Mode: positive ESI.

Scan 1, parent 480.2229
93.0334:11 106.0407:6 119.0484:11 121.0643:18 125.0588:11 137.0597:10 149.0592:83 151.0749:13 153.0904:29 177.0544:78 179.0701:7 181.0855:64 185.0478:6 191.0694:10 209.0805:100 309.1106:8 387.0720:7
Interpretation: Ion C24H34NO9+, likely [M+NH4]+ of C24H30O9; structure open. Retention time: 8.3 min.
Fragment ions: 93.0334 C6H5O+; 119.0484 C8H7O+; 121.0643 C8H9O+; 125.0588 C7H9O2+; 137.0597 C8H9O2+; 149.0592 C9H9O2+; 151.0749 C9H11O2+; 153.0904 C9H13O2+; 177.0544 C10H9O3+; 179.0701 C10H11O3+; 181.0855 C10H13O3+; 191.0694 C11H11O3+; 209.0805 C11H13O4+

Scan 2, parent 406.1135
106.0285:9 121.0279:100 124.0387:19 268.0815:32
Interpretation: Ion C19H20NO9+, likely [M+H]+ of C19H19NO9; structure open. Retention time: 8.3 min.
Candidates for C19H19NO9 [M+H]+, with the chance of each: O=C(OCC1OC(OC(=O)c2ccc(O)cc2)C(O)C(O)C1O)c1cccnc1 (in silico): 0.16; O=C(OCC1OC(OC(=O)c2cccnc2)C(O)C(O)C1O)c1ccc(O)cc1 (in silico): 0.03; none of these: 0.81
Fragment ions: 106.0285 C6H4NO+; 121.0279 C7H5O2+; 124.0387 C6H6NO2+; 268.0815 C12H14NO6+

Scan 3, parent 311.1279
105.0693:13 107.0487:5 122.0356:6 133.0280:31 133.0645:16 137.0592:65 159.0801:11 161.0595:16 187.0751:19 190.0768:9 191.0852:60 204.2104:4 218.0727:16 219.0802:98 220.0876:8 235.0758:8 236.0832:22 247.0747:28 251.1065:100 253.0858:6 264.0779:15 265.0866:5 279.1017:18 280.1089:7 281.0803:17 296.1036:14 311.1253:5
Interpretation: The ion is C19H19O4+. Retention time: 8.3 min.
Fragment ions: 105.0693 C8H9+; 107.0487 C7H7O+; 133.0280 C8H5O2+; 133.0645 C9H9O+; 137.0592 C8H9O2+; 159.0801 C11H11O+; 161.0595 C10H9O2+; 187.0751 C12H11O2+; 191.0852 C15H11+; 218.0727 C16H10O+•; 219.0802 C16H11O+; 236.0832 C16H12O2+•; 247.0747 C17H11O2+; 251.1065 C17H15O2+; 253.0858 C16H13O3+; 264.0779 C17H12O3+•; 279.1017 C18H15O3+; 281.0803 C17H13O4+; 296.1036 C18H16O4+•; 311.1253 precursor

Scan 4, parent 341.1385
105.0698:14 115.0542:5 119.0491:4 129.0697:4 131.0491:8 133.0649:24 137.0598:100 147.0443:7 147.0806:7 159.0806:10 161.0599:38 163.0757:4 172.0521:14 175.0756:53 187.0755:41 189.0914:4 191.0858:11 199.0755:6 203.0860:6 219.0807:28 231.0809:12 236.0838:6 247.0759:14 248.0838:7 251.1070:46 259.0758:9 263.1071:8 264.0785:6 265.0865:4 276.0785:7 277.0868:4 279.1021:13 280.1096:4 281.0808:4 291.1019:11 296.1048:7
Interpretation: The ion is C20H21O5+. Retention time: 8.4 min.
Candidates for C20H22O6 [M+H-H2O]+, with the chance of each: Dehydrodiconiferyl alcohol, COc1cc(C2Oc3c(OC)cc(C=CCO)cc3C2CO)ccc1O: 0.10; COc1cc(C2Oc3cc(C=CCO)cc(OC)c3C2CO)ccc1O: 0.03; none of these: 0.87
Fragment ions: 105.0698 C8H9+; 115.0542 C9H7+; 129.0697 C10H9+; 131.0491 C9H7O+; 133.0649 C9H9O+; 137.0598 C8H9O2+; 147.0443 C9H7O2+; 147.0806 C10H11O+; 159.0806 C11H11O+; 161.0599 C10H9O2+; 172.0521 C11H8O2+•; 175.0756 C11H11O2+; 187.0755 C12H11O2+; 191.0858 C15H11+; 199.0755 C13H11O2+; 219.0807 C16H11O+; 281.0808 C17H13O4+

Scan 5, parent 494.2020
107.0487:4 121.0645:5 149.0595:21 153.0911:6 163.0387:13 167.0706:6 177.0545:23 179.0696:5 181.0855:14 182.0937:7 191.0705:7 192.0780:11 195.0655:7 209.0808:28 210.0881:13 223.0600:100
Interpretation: Ion C24H32NO10+, likely [M+NH4]+ of C24H28O10; structure open. Retention time: 8.4 min.
Candidates for C24H28O10 [M+NH4]+, with the chance of each: COc1cc(C(=O)C(COC(C)=O)Oc2c(OC)cc(C)cc2OC)cc(OC)c1OC(C)=O: 0.08; COc1cc(C(OC(C)=O)C(C)Oc2c(OC)cc(C=CC(=O)O)cc2OC)cc(OC)c1O (in silico): 0.04; none of these: 0.88
Fragment ions: 121.0645 C8H9O+; 149.0595 C9H9O2+; 153.0911 C9H13O2+; 163.0387 C9H7O3+; 167.0706 C9H11O3+; 177.0545 C10H9O3+; 179.0696 C10H11O3+; 181.0855 C10H13O3+; 191.0705 C11H11O3+; 192.0780 C11H12O3+•; 195.0655 C10H11O4+; 209.0808 C11H13O4+; 210.0881 C11H14O4+•; 223.0600 C11H11O5+

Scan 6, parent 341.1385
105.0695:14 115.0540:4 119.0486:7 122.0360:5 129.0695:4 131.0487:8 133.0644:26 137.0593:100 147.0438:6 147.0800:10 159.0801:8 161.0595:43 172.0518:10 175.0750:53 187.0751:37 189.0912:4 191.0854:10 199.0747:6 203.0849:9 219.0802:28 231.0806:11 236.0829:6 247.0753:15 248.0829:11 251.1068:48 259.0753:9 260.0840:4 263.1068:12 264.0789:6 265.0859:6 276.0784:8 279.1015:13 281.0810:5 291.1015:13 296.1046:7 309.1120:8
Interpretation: The ion is C20H21O5+. Retention time: 8.4 min.
Candidates for C20H22O6 [M+H-H2O]+, with the chance of each: Dehydrodiconiferyl alcohol, COc1cc(C2Oc3c(OC)cc(C=CCO)cc3C2CO)ccc1O: 0.09; COc1cc(C2Oc3cc(C=CCO)cc(OC)c3C2CO)ccc1O: 0.03; none of these: 0.88
Fragment ions: 105.0695 C8H9+; 119.0486 C8H7O+; 129.0695 C10H9+; 131.0487 C9H7O+; 133.0644 C9H9O+; 137.0593 C8H9O2+; 147.0438 C9H7O2+; 147.0800 C10H11O+; 159.0801 C11H11O+; 161.0595 C10H9O2+; 172.0518 C11H8O2+•; 175.0750 C11H11O2+; 187.0751 C12H11O2+; 189.0912 C12H13O2+; 191.0854 C15H11+; 199.0747 C13H11O2+; 203.0849 C16H11+; 219.0802 C16H11O+; 231.0806 C17H11O+; 247.0753 C17H11O2+; 248.0829 C17H12O2+•; 251.1068 C17H15O2+; 259.0753 C18H11O2+; 263.1068 C18H15O2+; 265.0859 C17H13O3+; 279.1015 C18H15O3+; 281.0810 C17H13O4+; 291.1015 C19H15O3+; 309.1120 C19H17O4+

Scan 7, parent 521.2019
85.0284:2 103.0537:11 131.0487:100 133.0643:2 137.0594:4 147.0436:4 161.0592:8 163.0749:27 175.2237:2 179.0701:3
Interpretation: The ion is C26H33O11+. Retention time: 8.5 min.
Fragment ions: 103.0537 C8H7+; 131.0487 C9H7O+; 161.0592 C10H9O2+; 163.0749 C10H11O2+

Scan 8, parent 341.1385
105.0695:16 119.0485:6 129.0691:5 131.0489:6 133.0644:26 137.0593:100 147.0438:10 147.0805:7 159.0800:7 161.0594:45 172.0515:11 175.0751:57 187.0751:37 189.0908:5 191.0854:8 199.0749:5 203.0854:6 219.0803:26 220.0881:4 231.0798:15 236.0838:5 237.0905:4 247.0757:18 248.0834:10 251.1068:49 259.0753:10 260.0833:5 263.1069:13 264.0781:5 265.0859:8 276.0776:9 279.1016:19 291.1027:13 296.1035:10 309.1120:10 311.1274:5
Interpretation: The ion is C20H21O5+. Retention time: 8.5 min.
Candidates for C20H22O6 [M+H-H2O]+, with the chance of each: Dehydrodiconiferyl alcohol, COc1cc(C2Oc3c(OC)cc(C=CCO)cc3C2CO)ccc1O: 0.09; COc1cc(C2Oc3cc(C=CCO)cc(OC)c3C2CO)ccc1O: 0.03; none of these: 0.88
Fragment ions: 105.0695 C8H9+; 119.0485 C8H7O+; 129.0691 C10H9+; 131.0489 C9H7O+; 133.0644 C9H9O+; 137.0593 C8H9O2+; 147.0438 C9H7O2+; 147.0805 C10H11O+; 159.0800 C11H11O+; 161.0594 C10H9O2+; 172.0515 C11H8O2+•; 175.0751 C11H11O2+; 187.0751 C12H11O2+; 189.0908 C12H13O2+; 191.0854 C15H11+; 199.0749 C13H11O2+; 203.0854 C16H11+; 219.0803 C16H11O+; 231.0798 C17H11O+; 237.0905 C16H13O2+; 248.0834 C17H12O2+•; 251.1068 C17H15O2+; 259.0753 C18H11O2+; 263.1069 C18H15O2+; 265.0859 C17H13O3+; 279.1016 C18H15O3+; 309.1120 C19H17O4+; 311.1274 C19H19O4+

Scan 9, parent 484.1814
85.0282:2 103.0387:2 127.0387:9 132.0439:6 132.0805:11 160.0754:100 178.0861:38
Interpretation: The ion is C22H30NO11+. Retention time: 8.5 min.
Fragment ions: 127.0387 C6H7O3+; 132.0439 C8H6NO+; 132.0805 C9H10N+; 160.0754 C10H10NO+; 178.0861 C10H12NO2+

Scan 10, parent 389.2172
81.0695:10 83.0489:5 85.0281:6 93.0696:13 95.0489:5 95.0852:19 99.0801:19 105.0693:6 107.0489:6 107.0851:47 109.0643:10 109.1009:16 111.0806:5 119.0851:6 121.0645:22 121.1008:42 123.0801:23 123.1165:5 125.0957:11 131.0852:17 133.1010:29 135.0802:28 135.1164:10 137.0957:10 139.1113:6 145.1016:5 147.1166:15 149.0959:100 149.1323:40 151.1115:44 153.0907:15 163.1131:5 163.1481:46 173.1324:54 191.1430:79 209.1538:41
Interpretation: Ion C19H33O8+, likely [M+H]+ of C19H32O8; structure open. Likely class: Fatty Acyls. Retention time: 8.6 min.
Fragment ions: 81.0695 C6H9+; 83.0489 C5H7O+; 85.0281 C4H5O2+; 93.0696 C7H9+; 95.0489 C6H7O+; 95.0852 C7H11+; 99.0801 C6H11O+; 105.0693 C8H9+; 107.0489 C7H7O+; 107.0851 C8H11+; 109.0643 C7H9O+; 109.1009 C8H13+; 111.0806 C7H11O+; 119.0851 C9H11+; 121.0645 C8H9O+; 121.1008 C9H13+; 123.0801 C8H11O+; 123.1165 C9H15+; 125.0957 C8H13O+; 131.0852 C10H11+; 133.1010 C10H13+; 135.0802 C9H11O+; 135.1164 C10H15+; 137.0957 C9H13O+; 139.1113 C9H15O+; 145.1016 C11H13+; 147.1166 C11H15+; 149.0959 C10H13O+; 149.1323 C11H17+; 151.1115 C10H15O+; 153.0907 C9H13O2+; 163.1481 C12H19+; 173.1324 C13H17+; 191.1430 C13H19O+; 209.1538 C13H21O2+

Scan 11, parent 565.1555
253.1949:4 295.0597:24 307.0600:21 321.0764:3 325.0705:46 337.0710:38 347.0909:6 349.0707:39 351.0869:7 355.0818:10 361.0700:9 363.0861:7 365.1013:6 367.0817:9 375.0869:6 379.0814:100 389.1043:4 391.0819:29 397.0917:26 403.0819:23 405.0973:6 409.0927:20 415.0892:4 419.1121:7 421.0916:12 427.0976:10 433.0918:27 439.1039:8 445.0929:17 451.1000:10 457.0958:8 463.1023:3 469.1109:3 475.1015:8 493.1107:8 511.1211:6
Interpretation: Isoschaftoside, C26H28O14, [M+H]+, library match (level 2). SMILES O=c1cc(-c2ccc(O)cc2)oc2c(C3OC(CO)C(O)C(O)C3O)c(O)c(C3OCC(O)C(O)C3O)c(O)c12. Belongs to Phenylpropanoids and polyketides / Flavonoids. Retention time: 8.6 min.
Fragment ions: 295.0597 C17H11O5+; 307.0600 C18H11O5+; 325.0705 C18H13O6+; 365.1013 C21H17O6+; 397.0917 C21H17O8+; 419.1121 C24H19O7+; 421.0916 C23H17O8+; 433.0918 C24H17O8+; 451.1000 C24H19O9+; 457.0958 C19H21O13+; 475.1015 C26H19O9+

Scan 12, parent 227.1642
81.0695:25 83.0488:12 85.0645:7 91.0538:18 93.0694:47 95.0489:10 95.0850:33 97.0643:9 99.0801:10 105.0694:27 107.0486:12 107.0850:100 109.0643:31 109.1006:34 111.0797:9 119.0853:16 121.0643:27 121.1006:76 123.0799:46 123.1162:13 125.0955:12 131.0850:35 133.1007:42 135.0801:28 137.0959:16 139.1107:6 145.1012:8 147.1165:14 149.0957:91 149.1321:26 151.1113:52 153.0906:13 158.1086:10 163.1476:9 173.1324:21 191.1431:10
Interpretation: Ion C13H23O3+, likely [M+H]+ of C13H22O3; structure open. Retention time: 8.6 min.
Fragment ions: 81.0695 C6H9+; 83.0488 C5H7O+; 85.0645 C5H9O+; 91.0538 C7H7+; 93.0694 C7H9+; 95.0489 C6H7O+; 95.0850 C7H11+; 97.0643 C6H9O+; 99.0801 C6H11O+; 105.0694 C8H9+; 107.0486 C7H7O+; 107.0850 C8H11+; 109.0643 C7H9O+; 109.1006 C8H13+; 111.0797 C7H11O+; 119.0853 C9H11+; 121.0643 C8H9O+; 121.1006 C9H13+; 123.0799 C8H11O+; 123.1162 C9H15+; 125.0955 C8H13O+; 131.0850 C10H11+; 133.1007 C10H13+; 137.0959 C9H13O+; 139.1107 C9H15O+; 145.1012 C11H13+; 147.1165 C11H15+; 149.0957 C10H13O+; 149.1321 C11H17+; 151.1113 C10H15O+; 153.0906 C9H13O2+; 158.1086 C12H14+•; 163.1476 C12H19+; 173.1324 C13H17+; 191.1431 C13H19O+

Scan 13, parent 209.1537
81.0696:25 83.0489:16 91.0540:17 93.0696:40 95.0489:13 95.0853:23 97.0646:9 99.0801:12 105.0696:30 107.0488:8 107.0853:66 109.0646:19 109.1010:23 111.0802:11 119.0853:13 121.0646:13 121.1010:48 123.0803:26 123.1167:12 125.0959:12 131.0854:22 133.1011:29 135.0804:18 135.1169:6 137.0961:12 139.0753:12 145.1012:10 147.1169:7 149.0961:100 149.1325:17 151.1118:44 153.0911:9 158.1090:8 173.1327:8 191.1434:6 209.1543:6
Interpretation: The ion is C13H21O2+. Retention time: 8.6 min.
Fragment ions: 81.0696 C6H9+; 83.0489 C5H7O+; 91.0540 C7H7+; 93.0696 C7H9+; 95.0489 C6H7O+; 95.0853 C7H11+; 97.0646 C6H9O+; 99.0801 C6H11O+; 105.0696 C8H9+; 107.0488 C7H7O+; 107.0853 C8H11+; 109.0646 C7H9O+; 109.1010 C8H13+; 111.0802 C7H11O+; 119.0853 C9H11+; 121.0646 C8H9O+; 121.1010 C9H13+; 123.0803 C8H11O+; 123.1167 C9H15+; 125.0959 C8H13O+; 131.0854 C10H11+; 133.1011 C10H13+; 135.0804 C9H11O+; 135.1169 C10H15+; 137.0961 C9H13O+; 139.0753 C8H11O2+; 145.1012 C11H13+; 147.1169 C11H15+; 149.0961 C10H13O+; 149.1325 C11H17+; 151.1118 C10H15O+; 153.0911 C9H13O2+; 173.1327 C13H17+; 191.1434 C13H19O+; 209.1543 precursor

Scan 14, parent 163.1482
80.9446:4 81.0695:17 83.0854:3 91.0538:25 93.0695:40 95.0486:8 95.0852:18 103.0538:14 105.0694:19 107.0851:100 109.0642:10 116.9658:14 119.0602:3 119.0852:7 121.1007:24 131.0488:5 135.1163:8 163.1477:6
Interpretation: The ion is C12H19+. Retention time: 8.6 min.
Fragment ions: 81.0695 C6H9+; 91.0538 C7H7+; 93.0695 C7H9+; 95.0852 C7H11+; 105.0694 C8H9+; 107.0851 C8H11+; 119.0852 C9H11+; 121.1007 C9H13+; 135.1163 C10H15+; 163.1477 precursor

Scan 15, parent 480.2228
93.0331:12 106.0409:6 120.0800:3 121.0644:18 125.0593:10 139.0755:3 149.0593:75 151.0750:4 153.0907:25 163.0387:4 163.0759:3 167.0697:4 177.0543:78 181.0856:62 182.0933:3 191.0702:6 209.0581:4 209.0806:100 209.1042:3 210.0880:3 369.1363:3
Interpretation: Ion C24H34NO9+, likely [M+NH4]+ of C24H30O9; structure open. Retention time: 8.6 min.
Fragment ions: 93.0331 C6H5O+; 121.0644 C8H9O+; 125.0593 C7H9O2+; 149.0593 C9H9O2+; 151.0750 C9H11O2+; 153.0907 C9H13O2+; 163.0387 C9H7O3+; 167.0697 C9H11O3+; 177.0543 C10H9O3+; 181.0856 C10H13O3+; 191.0702 C11H11O3+; 209.0806 C11H13O4+

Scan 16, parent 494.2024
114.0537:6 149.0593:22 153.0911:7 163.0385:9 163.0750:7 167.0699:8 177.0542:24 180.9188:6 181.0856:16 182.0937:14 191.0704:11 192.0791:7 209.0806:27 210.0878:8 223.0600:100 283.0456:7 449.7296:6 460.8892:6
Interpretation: Ion C24H32NO10+, likely [M+NH4]+ of C24H28O10; structure open. Retention time: 8.6 min.
Candidates for C24H28O10 [M+NH4]+, with the chance of each: COc1cc(C(=O)C(COC(C)=O)Oc2c(OC)cc(C)cc2OC)cc(OC)c1OC(C)=O: 0.08; COc1cc(C(OC(C)=O)C(C)Oc2c(OC)cc(C=CC(=O)O)cc2OC)cc(OC)c1O (in silico): 0.04; none of these: 0.88
Fragment ions: 149.0593 C9H9O2+; 153.0911 C9H13O2+; 163.0385 C9H7O3+; 163.0750 C10H11O2+; 167.0699 C9H11O3+; 177.0542 C10H9O3+; 181.0856 C10H13O3+; 182.0937 C10H14O3+•; 191.0704 C11H11O3+; 209.0806 C11H13O4+; 223.0600 C11H11O5+

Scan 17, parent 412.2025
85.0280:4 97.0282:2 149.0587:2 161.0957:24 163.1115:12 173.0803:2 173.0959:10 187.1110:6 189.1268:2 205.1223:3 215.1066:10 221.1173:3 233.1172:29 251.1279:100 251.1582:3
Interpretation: No confident match or formula. Retention time: 8.6 min.

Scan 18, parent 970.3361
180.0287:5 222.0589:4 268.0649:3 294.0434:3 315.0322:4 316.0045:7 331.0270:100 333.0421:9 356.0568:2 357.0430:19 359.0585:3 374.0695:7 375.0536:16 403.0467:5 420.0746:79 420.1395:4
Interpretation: Unassigned. Retention time: 8.6 min.

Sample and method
Species: Sorghum bicolor
MS platform: Orbitrap Fusion
This injection: strain: accession PI29; method: HSS T3 reversed-phase LC, positive ESI, Orbitrap Fusion; material: root
Study: Sorghum Root Metabolomics
MassIVE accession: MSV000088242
